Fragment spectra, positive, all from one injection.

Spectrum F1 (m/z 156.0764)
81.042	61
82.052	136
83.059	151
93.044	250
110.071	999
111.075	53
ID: [M+H]+, C6H9N3O2, NC(Cc1c[nH]cn1)C(=O)O, histidine [level 2]. Class: Organic acids and derivatives > Carboxylic acids and derivatives. Retention 14 s.
Peak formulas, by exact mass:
  83.059: C4H7N2+ (*Cc1c[nH]cn1)
  93.044: C5H5N2+ (CH5NO2 lost)
  110.071: C5H8N3+ histidine immonium

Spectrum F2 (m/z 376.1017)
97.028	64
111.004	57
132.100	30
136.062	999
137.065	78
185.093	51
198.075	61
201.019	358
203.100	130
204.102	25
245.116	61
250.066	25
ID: C12H19N5O7P+; most likely C12H18N5O7P as [M+H]+. No structure assigned. Likely class: Purine nucleotides. (p = 0.91). Retention 26 s.
Peak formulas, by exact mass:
  97.028: C5H5O2+
  136.062: C5H6N5+
Ranked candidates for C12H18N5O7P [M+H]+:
  CCOP(=O)(O)OCC1OC(n2cnc3c(N)ncnc32)C(O)C1O: 0.26
  none of these: 0.74

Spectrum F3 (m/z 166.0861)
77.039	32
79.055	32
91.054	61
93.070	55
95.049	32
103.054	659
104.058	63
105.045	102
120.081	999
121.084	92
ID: Level 2: Phenylalanine | C9H11NO2 | [M+H]+ | NC(Cc1ccccc1)C(=O)O. Belongs to Organic acids and derivatives > Carboxylic acids and derivatives. Retention 32 s.
Peak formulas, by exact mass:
  79.055: C6H7+ (*c1ccccc1)
  91.054: C7H7+ benzyl/tropylium
  93.070: C7H9+ (*Cc1ccccc1)
  95.049: C6H7O+ (C3H5NO lost)
  103.054: C8H7+ (CH5NO2 lost)
  120.081: C8H10N+ phenylalanine immonium

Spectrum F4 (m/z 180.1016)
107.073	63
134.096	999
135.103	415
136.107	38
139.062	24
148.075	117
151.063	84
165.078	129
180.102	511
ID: C10H14NO2+; most likely C10H13NO2 as [M+H]+. No structure assigned. Likely class: Pyridines and derivatives. (p = 0.99). Retention 32 s.
Peak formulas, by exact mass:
  134.096: C9H12N+ (CH2O2 lost)
  148.075: C9H10NO+ (CH4O lost)
  165.078: C9H11NO2+•
  180.102: C10H14NO2+ (precursor)

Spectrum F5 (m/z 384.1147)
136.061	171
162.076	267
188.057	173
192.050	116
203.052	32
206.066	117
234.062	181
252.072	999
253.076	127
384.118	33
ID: Level 2: S-N6-succinyladenosine | C14H17N5O8 | [M+H]+ | O=C(O)CC(Nc1ncnc2c1ncn2C1OC(CO)C(O)C1O)C(=O)O. (Purine nucleosides). Retention 42 s.
Peak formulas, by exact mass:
  136.061: C5H6N5+ protonated adenine
  162.076: C6H12NO4+
  188.057: C8H6N5O+ (C6H12O7 lost)
  234.062: C9H8N5O3+ (C5H10O5 lost)
  252.072: C9H10N5O4+ (*n1cnc2c(NC(CC(=O)O)C(=O)O)ncnc21)
  384.118: C14H18N5O8+ (precursor)

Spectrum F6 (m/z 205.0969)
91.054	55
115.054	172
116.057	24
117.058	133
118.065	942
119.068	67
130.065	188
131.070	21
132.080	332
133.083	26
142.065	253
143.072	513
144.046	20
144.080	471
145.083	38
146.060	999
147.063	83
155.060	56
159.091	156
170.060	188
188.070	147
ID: Tryptophan, C11H12N2O2, [M+H]+, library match (level 2). SMILES NC(Cc1c[nH]c2ccccc12)C(=O)O. Belongs to Indoles and derivatives. Retention 57 s.
Peak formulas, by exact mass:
  91.054: C7H7+ (C4H6N2O2 lost)
  115.054: C9H7+ (C2H6N2O2 lost)
  118.065: C8H8N+ (*c1c[nH]c2ccccc12)
  130.065: C9H8N+ indolylmethyl (quinolinium)
  132.080: C9H10N+ (*Cc1c[nH]c2ccccc12)
  142.065: C10H8N+ (CH5NO2 lost)
  143.072: C10H9N+•
  144.080: C10H10N+ (CH3NO2 lost)
  146.060: C9H8NO+ (C2H5NO lost)
  159.091: C10H11N2+ tryptophan immonium
  170.060: C11H8NO+ (H2O + NH3 lost)
  188.070: C11H10NO2+ (NH3 lost)

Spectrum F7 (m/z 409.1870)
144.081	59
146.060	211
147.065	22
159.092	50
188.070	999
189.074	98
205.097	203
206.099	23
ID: The ion is C22H25N4O4+. Likely class: Indoles and derivatives. (p = 0.99). Retention 57 s.
Peak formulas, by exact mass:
  144.081: C10H10N+
  146.060: C9H8NO+
  159.092: C10H11N2+
  188.070: C11H10NO2+
  205.097: C11H13N2O2+
Ranked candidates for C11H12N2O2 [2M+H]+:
  Tryptophan, NC(Cc1c[nH]c2ccccc12)C(=O)O: 0.30
  none of these: 0.70

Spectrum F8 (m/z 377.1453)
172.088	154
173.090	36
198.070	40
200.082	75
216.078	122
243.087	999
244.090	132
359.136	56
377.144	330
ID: [M+H]+, C17H20N4O6, Cc1cc2nc3c(=O)[nH]c(=O)nc-3n(CC(O)C(O)C(O)CO)c2cc1C, Riboflavin [level 2] A positional isomer or stereoisomer could give the same spectrum. Compound class: Pteridines and derivatives. Retention 198 s.
Peak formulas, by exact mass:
  172.088: C12H12O+•
  200.082: C11H10N3O+ (C6H11NO5 lost)
  243.087: C12H11N4O2+ (*n1c2nc(=O)[nH]c(=O)c-2nc2cc(C)c(C)cc21)
  377.144: C17H21N4O6+ (precursor)

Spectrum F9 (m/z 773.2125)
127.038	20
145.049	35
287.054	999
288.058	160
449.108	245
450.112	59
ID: The ion is C33H41O21+. Likely class: Flavonoids. (p = 1.00). Retention 199 s.
Peak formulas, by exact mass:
  287.054: C15H11O6+
  449.108: C21H21O11+

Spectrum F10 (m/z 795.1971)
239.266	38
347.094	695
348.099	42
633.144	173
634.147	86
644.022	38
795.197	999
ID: The ion is C33H40NaO21+. (p = 0.99). Retention 200 s.
Peak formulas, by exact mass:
  347.094: C12H20NaO10+
  795.197: C33H40NaO21+ (precursor)

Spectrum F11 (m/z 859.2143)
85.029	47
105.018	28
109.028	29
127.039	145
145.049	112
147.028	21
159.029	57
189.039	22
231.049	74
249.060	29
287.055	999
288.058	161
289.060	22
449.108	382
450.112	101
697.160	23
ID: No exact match. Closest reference: Kaempferol 3-sophoroside-7-glucoside, O=c1c(OC2OC(CO)C(O)C(O)C2OC2OC(CO)C(O)C(O)C2O)c(-c2ccc(O)cc2)oc2cc(OC3OC(CO)C(O)C(O)C3O)cc(O)c12 ([M+H]+ 773.2135), shifted by +86.0004 (+C3H2O3). (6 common, 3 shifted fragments) So [M+H]+ of C36H42O24. The link is tentative. Retention 206 s.
Peak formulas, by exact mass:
  85.029: C4H5O2+
  109.028: C6H5O2+
  127.039: C6H7O3+
  145.049: C6H9O4+
  147.028: C5H7O5+
  231.049: C9H11O7+
  249.060: C9H13O8+
  287.055: C15H11O6+
  449.108: C21H21O11+
  697.160: C30H33O19+ (C6H10O5 lost)

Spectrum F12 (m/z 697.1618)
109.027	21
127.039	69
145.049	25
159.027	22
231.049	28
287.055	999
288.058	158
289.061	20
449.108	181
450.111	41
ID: C30H33O19+; most likely C30H32O19 as [M+H]+. No structure assigned. Likely class: Flavonoids. (p = 0.84). Retention 207 s.
Peak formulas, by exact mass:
  127.039: C6H7O3+
  287.055: C15H11O6+
  449.108: C21H21O11+

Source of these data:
Source given for the study: food metagenome
Acquired on: maXis
Preparation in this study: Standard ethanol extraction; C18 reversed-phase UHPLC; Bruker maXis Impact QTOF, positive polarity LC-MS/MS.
Extract: ethanol
Material: leek
Method: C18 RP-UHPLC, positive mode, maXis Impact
Data set: GFOP - Food - Plate20 fruit/veg
Repository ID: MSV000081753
